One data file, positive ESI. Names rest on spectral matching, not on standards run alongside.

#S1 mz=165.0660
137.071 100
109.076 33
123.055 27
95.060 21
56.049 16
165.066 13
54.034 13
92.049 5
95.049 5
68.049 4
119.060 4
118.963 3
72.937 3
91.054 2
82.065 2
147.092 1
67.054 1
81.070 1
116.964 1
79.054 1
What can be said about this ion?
Composition C8H9N2O2+; not identified further. Confidence 1.00. Observed at 125 s.
Peak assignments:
  54.034 C3H4N+
  56.049 C3H6N+
  92.049 C6H6N+ loss of C2H3NO2
  95.049 C6H7O+ loss of C2H2N2O
  95.060 C5H7N2+ loss of C3H2O2
  109.076 C6H9N2+ loss of C2O2
  123.055 C6H7N2O+ loss of C2H2O
  137.071 C7H9N2O+ loss of CO
  165.066 precursor

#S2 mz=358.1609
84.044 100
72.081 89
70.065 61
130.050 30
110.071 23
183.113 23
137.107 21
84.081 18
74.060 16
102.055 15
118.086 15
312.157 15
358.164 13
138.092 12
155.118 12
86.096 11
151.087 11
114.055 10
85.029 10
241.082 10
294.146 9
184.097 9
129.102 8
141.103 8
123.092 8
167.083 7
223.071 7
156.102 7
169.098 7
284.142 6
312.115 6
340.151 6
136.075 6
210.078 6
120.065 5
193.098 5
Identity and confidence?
Composition C15H24N3O7+; not identified further. Class: Carboxylic acids and derivatives. Confidence 0.99. Observed at 117 s.
Peak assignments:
  70.065 C4H8N+
  72.081 C4H10N+
  74.060 C3H8NO+
  84.044 C4H6NO+
  84.081 C5H10N+
  85.029 C4H5O2+
  86.096 C5H12N+
  102.055 C4H8NO2+
  110.071 C5H8N3+
  114.055 C5H8NO2+
  118.086 C5H12NO2+
  120.065 C4H10NO3+
  123.092 C7H11N2+
  129.102 C6H13N2O+
  130.050 C5H8NO3+
  136.075 C8H10NO+
  137.107 C8H13N2+
  138.092 C8H12NO+
  141.103 C7H13N2O+
  151.087 C8H11N2O+
  155.118 C8H15N2O+
  156.102 C8H14NO2+
  183.113 C9H15N2O2+
  184.097 C9H14NO3+
  223.071 C10H11N2O4+
  241.082 C10H13N2O5+
  340.151 C15H22N3O6+ loss of H2O
  358.164 precursor

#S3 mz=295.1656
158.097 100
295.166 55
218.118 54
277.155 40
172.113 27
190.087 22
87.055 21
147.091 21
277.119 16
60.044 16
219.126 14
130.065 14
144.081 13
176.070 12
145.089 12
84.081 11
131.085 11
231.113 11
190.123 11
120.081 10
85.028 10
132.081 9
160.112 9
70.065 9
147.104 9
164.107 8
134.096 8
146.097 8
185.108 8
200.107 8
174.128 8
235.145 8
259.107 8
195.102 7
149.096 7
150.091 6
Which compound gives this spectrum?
Likely formula C15H22N2O4 ([M+H]+, ion C15H23N2O4+). Confidence 0.75. Observed at 124 s.
Peak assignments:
  60.044 C2H6NO+
  70.065 C4H8N+
  84.081 C5H10N+
  85.028 C4H5O2+
  87.055 C3H7N2O+
  120.081 C8H10N+
  130.065 C9H8N+
  131.085 C10H11+
  132.081 C9H10N+
  134.096 C9H12N+
  144.081 C10H10N+
  145.089 C10H11N+•
  146.097 C10H12N+
  147.091 C9H11N2+
  149.096 C10H13O+
  150.091 C9H12NO+
  158.097 C11H12N+
  160.112 C11H14N+
  164.107 C10H14NO+
  172.113 C12H14N+
  174.128 C12H16N+
  176.070 C10H10NO2+
  185.108 C12H13N2+
  190.087 C11H12NO2+
  190.123 C12H16NO+
  195.102 C11H15O3+
  200.107 C13H14NO+ loss of C2H9NO3
  218.118 C13H16NO2+ loss of C2H7NO2
  219.126 C13H17NO2+•
  231.113 C13H15N2O2+ loss of C2H8O2
  235.145 C13H19N2O2+ loss of C2H4O2
  277.155 C15H21N2O3+ loss of H2O
  295.166 precursor

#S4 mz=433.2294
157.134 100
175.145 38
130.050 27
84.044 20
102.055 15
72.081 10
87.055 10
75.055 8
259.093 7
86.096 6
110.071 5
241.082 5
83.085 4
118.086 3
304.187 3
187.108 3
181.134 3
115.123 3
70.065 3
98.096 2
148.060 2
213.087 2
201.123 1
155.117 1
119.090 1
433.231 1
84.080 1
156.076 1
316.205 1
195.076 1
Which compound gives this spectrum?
Likely formula C18H32N4O8 ([M+H]+, ion C18H33N4O8+). Class: Carboxylic acids and derivatives. Confidence 0.95. Observed at 124 s.
Peak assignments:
  72.081 C4H10N+
  75.055 C2H7N2O+
  83.085 C6H11+
  84.044 C4H6NO+
  86.096 C5H12N+
  87.055 C3H7N2O+
  102.055 C4H8NO2+
  110.071 C5H8N3+
  130.050 C5H8NO3+
  157.134 C8H17N2O+
  175.145 C8H19N2O2+
  241.082 C10H13N2O5+
  259.093 C10H15N2O6+
  433.231 precursor

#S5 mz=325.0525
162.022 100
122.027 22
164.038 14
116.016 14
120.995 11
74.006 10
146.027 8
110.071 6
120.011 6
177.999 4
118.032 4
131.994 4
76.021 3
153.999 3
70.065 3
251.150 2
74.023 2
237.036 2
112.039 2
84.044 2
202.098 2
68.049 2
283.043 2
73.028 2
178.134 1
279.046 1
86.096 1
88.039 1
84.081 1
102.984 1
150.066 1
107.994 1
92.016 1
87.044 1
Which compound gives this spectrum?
Likely formula C10H16N2O6S2 ([M+H]+, ion C10H17N2O6S2+). Class: Carboxylic acids and derivatives. Confidence 0.98. Observed at 119 s.
Possible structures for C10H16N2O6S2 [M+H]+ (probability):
  0.15 N,N'-Diacetyl-L-cystine, CC(=O)NC(CSSCC(NC(C)=O)C(=O)O)C(=O)O
  0.85 other
Peak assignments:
  74.006 C2H4NS+
  116.016 C4H6NOS+
  118.032 C4H8NOS+
  120.011 C3H6NO2S+
  120.995 C3H5O3S+
  122.027 C3H8NO2S+
  146.027 C5H8NO2S+
  162.022 C5H8NO3S+
  164.038 C5H10NO3S+
  177.999 C5H8NO2S2+

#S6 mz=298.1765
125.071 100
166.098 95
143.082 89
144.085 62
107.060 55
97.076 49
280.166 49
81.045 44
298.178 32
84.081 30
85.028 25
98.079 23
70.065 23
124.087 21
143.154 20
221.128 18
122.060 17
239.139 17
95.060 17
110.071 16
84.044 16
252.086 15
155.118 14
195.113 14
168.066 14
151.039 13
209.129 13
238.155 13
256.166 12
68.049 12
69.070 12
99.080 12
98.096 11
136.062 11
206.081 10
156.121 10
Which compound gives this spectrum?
Likely formula C14H23N3O4 ([M+H]+, ion C14H24N3O4+). Confidence 0.74. Observed at 121 s.
Possible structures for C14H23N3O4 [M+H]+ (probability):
  0.10 CC(=O)OCC(Cc1cnc[nH]1)NC(=O)CCCCCO (in silico)
  0.90 other
Peak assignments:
  68.049 C4H6N+
  69.070 C5H9+
  70.065 C4H8N+
  81.045 C4H5N2+
  84.044 C4H6NO+
  84.081 C5H10N+
  85.028 C4H5O2+
  95.060 C5H7N2+
  97.076 C5H9N2+
  98.096 C6H12N+
  107.060 C6H7N2+
  110.071 C5H8N3+
  122.060 C7H8NO+
  124.087 C6H10N3+
  125.071 C6H9N2O+
  143.082 C6H11N2O2+
  143.154 C8H19N2+
  151.039 C8H7O3+
  155.118 C8H15N2O+
  166.098 C8H12N3O+
  168.066 C8H10NO3+
  195.113 C10H15N2O2+
  206.081 C11H12NO3+ loss of C3H12N2O
  209.129 C11H17N2O2+ loss of C3H7NO2
  221.128 C12H17N2O2+ loss of C2H7NO2
  238.155 C12H20N3O2+ loss of C2H4O2
  239.139 C12H19N2O3+ loss of C2H5NO
  256.166 C12H22N3O3+ loss of C2H2O
  280.166 C14H22N3O3+ loss of H2O
  298.178 precursor

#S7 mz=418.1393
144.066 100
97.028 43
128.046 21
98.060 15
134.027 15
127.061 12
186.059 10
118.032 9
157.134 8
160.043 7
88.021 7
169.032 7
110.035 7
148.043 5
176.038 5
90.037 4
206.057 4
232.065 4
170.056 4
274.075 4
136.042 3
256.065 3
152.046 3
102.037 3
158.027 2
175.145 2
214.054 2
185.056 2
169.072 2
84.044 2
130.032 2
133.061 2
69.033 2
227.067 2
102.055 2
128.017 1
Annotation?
Likely formula C15H23N5O7S ([M+H]+, ion C15H24N5O7S+). Confidence 0.94. Observed at 112 s.
Possible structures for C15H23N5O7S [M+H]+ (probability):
  0.19 CC(=O)NC(CCSCC1OC(n2cnc(C(N)=O)c2N)C(O)C1O)C(=O)O (in silico)
  0.81 other
Peak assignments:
  88.021 C3H6NS+
  90.037 C3H8NS+
  97.028 C5H5O2+
  98.060 C5H8NO+
  110.035 C4H4N3O+
  118.032 C4H8NOS+
  127.061 C4H7N4O+
  128.046 C4H6N3O2+
  134.027 C4H8NO2S+
  144.066 C6H10NO3+
  148.043 C5H10NO2S+
  157.134 C8H17N2O+
  160.043 C6H10NO2S+
  169.032 C8H9O2S+
  176.038 C6H10NO3S+
  186.059 C8H12NO2S+
  206.057 C9H8N3O3+

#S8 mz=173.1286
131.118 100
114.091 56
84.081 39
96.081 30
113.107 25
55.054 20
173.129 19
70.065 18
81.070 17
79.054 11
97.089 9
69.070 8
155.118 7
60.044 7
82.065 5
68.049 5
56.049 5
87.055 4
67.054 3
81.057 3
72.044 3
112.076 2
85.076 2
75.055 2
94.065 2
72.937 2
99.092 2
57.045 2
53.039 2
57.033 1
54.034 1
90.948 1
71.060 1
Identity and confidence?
Likely formula C8H16N2O2 ([M+H]+, ion C8H17N2O2+). Confidence 0.96. Observed at 113 s.
Peak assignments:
  55.054 C4H7+
  56.049 C3H6N+
  60.044 C2H6NO+
  68.049 C4H6N+
  69.070 C5H9+
  70.065 C4H8N+
  79.054 C6H7+ loss of C2H10N2O2
  81.070 C6H9+ loss of C2H8N2O2
  82.065 C5H8N+ loss of C3H9NO2
  84.081 C5H10N+ loss of C3H7NO2
  87.055 C3H7N2O+ loss of C5H10O
  96.081 C6H10N+ loss of C2H7NO2
  113.107 C6H13N2+ loss of C2H4O2
  114.091 C6H12NO+ loss of C2H5NO
  131.118 C6H15N2O+ loss of C2H2O
  155.118 C8H15N2O+ loss of H2O
  173.129 precursor

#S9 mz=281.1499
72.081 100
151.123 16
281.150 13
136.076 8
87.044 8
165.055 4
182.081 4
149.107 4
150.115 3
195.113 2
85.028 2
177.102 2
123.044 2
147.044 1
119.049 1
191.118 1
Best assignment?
Tentative: Val-Tyr (C14H20N2O4, [M+H]+), CC(C)C(N)C(=O)NC(Cc1ccc(O)cc1)C(=O)O, or a close isomer. Class: Carboxylic acids and derivatives. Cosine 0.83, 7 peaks. Observed at 113 s.
Peak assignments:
  72.081 C4H10N+
  119.049 C8H7O+
  123.044 C7H7O2+
  136.076 C8H10NO+
  147.044 C9H7O2+
  165.055 C9H9O3+
  182.081 C9H12NO3+ loss of C5H9NO
  281.150 precursor

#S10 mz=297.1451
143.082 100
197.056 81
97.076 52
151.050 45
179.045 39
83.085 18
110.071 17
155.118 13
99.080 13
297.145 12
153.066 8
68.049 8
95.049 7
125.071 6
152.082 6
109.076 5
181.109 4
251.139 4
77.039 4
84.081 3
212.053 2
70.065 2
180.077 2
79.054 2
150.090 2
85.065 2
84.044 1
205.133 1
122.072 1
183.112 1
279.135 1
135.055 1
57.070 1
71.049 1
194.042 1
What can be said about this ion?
Tentative composition C14H21N2O5+. Confidence 0.65. Observed at 120 s.
Peak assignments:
  68.049 C4H6N+
  83.085 C6H11+
  95.049 C6H7O+
  97.076 C5H9N2+
  109.076 C6H9N2+
  125.071 C6H9N2O+
  143.082 C6H11N2O2+
  151.050 C7H7N2O2+
  153.066 C7H9N2O2+
  155.118 C8H15N2O+
  179.045 C8H7N2O3+
  197.056 C8H9N2O4+
  297.145 precursor

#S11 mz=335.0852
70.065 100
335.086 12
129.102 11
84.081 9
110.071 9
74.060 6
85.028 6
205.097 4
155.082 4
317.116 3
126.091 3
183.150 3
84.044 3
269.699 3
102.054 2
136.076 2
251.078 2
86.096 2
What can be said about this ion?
Composition C13H16N2NaO7+; not identified further. Class: Carboxylic acids and derivatives. This ion alone may not settle the call. Confidence 0.97. Observed at 112 s.
Peak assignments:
  70.065 C4H8N+
  74.060 C3H8NO+
  84.081 C5H10N+
  85.028 C4H5O2+
  129.102 C6H13N2O+
  205.097 C11H13N2O2+
  335.086 precursor

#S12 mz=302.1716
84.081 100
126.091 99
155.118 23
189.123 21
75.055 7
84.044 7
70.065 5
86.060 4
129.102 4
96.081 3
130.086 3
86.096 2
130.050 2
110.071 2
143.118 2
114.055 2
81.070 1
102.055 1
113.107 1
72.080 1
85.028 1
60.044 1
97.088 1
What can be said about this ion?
Likely formula C13H23N3O5 ([M+H]+, ion C13H24N3O5+). Class: Carboxylic acids and derivatives. Confidence 0.98. Observed at 110 s.
Possible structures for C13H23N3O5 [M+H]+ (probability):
  0.12 CC(=O)NCCCCC(NC(=O)C(C)NC(C)=O)C(=O)O (in silico)
  0.88 other
Peak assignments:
  70.065 C4H8N+
  75.055 C2H7N2O+
  84.044 C4H6NO+
  84.081 C5H10N+
  86.060 C4H8NO+
  126.091 C7H12NO+
  155.118 C8H15N2O+
  189.123 C8H17N2O3+

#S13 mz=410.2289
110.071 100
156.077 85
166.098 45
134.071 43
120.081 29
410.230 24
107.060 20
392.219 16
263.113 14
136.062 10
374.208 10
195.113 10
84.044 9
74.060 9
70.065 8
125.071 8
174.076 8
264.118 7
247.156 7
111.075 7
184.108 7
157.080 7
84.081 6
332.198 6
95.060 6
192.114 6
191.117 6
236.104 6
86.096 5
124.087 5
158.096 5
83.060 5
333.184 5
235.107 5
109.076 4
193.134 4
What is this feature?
Tentative composition C20H32N3O6+. Confidence 0.63. Observed at 124 s.
Peak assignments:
  70.065 C4H8N+
  74.060 C3H8NO+
  83.060 C4H7N2+
  84.044 C4H6NO+
  84.081 C5H10N+
  86.096 C5H12N+
  95.060 C5H7N2+
  107.060 C6H7N2+
  109.076 C6H9N2+
  110.071 C5H8N3+
  120.081 C8H10N+
  124.087 C6H10N3+
  125.071 C6H9N2O+
  134.071 C7H8N3+
  156.077 C6H10N3O2+
  158.096 C11H12N+
  166.098 C8H12N3O+
  174.076 C7H12NO4+
  184.108 C8H14N3O2+
  191.117 C11H15N2O+
  193.134 C11H17N2O+
  195.113 C10H15N2O2+
  235.107 C12H15N2O3+
  264.118 C9H18N3O6+
  374.208 C20H28N3O4+ loss of 2 H2O
  392.219 C20H30N3O5+ loss of H2O
  410.230 precursor

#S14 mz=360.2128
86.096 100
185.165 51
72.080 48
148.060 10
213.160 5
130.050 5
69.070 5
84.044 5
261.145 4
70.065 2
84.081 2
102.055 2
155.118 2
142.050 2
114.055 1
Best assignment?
Likely formula C16H29N3O6 ([M+H]+, ion C16H30N3O6+). Class: Polypeptides. Confidence 0.99. Observed at 119 s.
Possible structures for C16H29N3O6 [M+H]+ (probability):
  0.48 Ile-Val-Glu, CCC(C)C(N)C(=O)NC(C(=O)NC(CCC(=O)O)C(=O)O)C(C)C
  0.06 Leu-Val-Glu, CC(C)CC(N)C(=O)NC(C(=O)NC(CCC(=O)O)C(=O)O)C(C)C
  0.04 Val-Ile-Glu, CCC(C)C(NC(=O)C(N)C(C)C)C(=O)NC(CCC(=O)O)C(=O)O
  0.42 other
Peak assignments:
  69.070 C5H9+
  72.080 C4H10N+
  84.044 C4H6NO+
  86.096 C5H12N+
  130.050 C5H8NO3+
  148.060 C5H10NO4+
  185.165 C10H21N2O+
  213.160 C11H21N2O2+

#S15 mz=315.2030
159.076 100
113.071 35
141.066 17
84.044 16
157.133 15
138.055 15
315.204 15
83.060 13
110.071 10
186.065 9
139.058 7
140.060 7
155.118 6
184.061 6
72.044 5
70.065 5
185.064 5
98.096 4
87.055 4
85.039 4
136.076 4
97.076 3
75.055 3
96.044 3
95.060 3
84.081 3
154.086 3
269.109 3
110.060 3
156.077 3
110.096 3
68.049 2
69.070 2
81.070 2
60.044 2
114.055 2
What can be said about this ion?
Composition C14H27N4O4+; not identified further. Class: Carboxylic acids and derivatives. Confidence 0.96. Observed at 111 s.
Peak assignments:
  70.065 C4H8N+
  72.044 C3H6NO+
  83.060 C4H7N2+
  84.044 C4H6NO+
  87.055 C3H7N2O+
  98.096 C6H12N+
  110.071 C5H8N3+
  113.071 C5H9N2O+
  138.055 C7H8NO2+
  141.066 C6H9N2O2+
  155.118 C8H15N2O+
  157.133 C8H17N2O+
  159.076 C6H11N2O3+
  184.061 C8H10NO4+
  315.204 precursor

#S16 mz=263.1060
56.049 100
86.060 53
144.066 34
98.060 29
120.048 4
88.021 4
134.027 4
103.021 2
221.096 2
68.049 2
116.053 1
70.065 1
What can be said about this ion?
Composition C10H19N2O4S+; not identified further. Class: Carboxylic acids and derivatives. Confidence 0.98. Observed at 122 s.
Peak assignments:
  56.049 C3H6N+
  86.060 C4H8NO+
  88.021 C3H6NS+
  98.060 C5H8NO+
  120.048 C4H10NOS+
  144.066 C6H10NO3+

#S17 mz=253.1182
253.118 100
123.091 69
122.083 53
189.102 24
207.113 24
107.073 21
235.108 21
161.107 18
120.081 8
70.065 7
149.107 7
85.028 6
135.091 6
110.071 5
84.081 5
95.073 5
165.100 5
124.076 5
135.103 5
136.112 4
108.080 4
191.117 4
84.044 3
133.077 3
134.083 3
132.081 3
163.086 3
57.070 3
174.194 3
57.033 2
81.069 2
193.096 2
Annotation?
Composition C12H17N2O4+; not identified further. Class: Carboxylic acids and derivatives. Confidence 0.99. Observed at 113 s.
Peak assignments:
  70.065 C4H8N+
  84.044 C4H6NO+
  84.081 C5H10N+
  85.028 C4H5O2+
  107.073 C7H9N+•
  108.080 C7H10N+
  120.081 C8H10N+
  122.083 C7H10N2+•
  123.091 C7H11N2+
  124.076 C7H10NO+
  132.081 C9H10N+
  133.077 C8H9N2+
  135.091 C8H11N2+
  136.112 C9H14N+
  149.107 C9H13N2+
  161.107 C10H13N2+ loss of C2H4O4
  189.102 C11H13N2O+ loss of CH2O2 + H2O
  191.117 C11H15N2O+ loss of CH2O3
  207.113 C11H15N2O2+ loss of CH2O2
  235.108 C12H15N2O3+ loss of H2O
  253.118 precursor

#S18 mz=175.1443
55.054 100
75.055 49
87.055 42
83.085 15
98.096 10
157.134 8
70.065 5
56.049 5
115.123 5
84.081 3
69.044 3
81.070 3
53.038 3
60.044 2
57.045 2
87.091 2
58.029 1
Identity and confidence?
Composition C8H19N2O2+; not identified further. Confidence 1.00. Observed at 122 s.
Peak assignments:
  55.054 C4H7+
  56.049 C3H6N+
  70.065 C4H8N+
  75.055 C2H7N2O+
  83.085 C6H11+ loss of C2H8N2O2
  87.055 C3H7N2O+ loss of C5H12O
  98.096 C6H12N+ loss of C2H7NO2
  115.123 C6H15N2+ loss of C2H4O2
  157.134 C8H17N2O+ loss of H2O

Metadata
Organism: Amycolatopsis japonicum
Acquired on: Orbitrap ID-X
Preparation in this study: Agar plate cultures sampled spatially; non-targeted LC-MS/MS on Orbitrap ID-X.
Setting: agar plate
Title: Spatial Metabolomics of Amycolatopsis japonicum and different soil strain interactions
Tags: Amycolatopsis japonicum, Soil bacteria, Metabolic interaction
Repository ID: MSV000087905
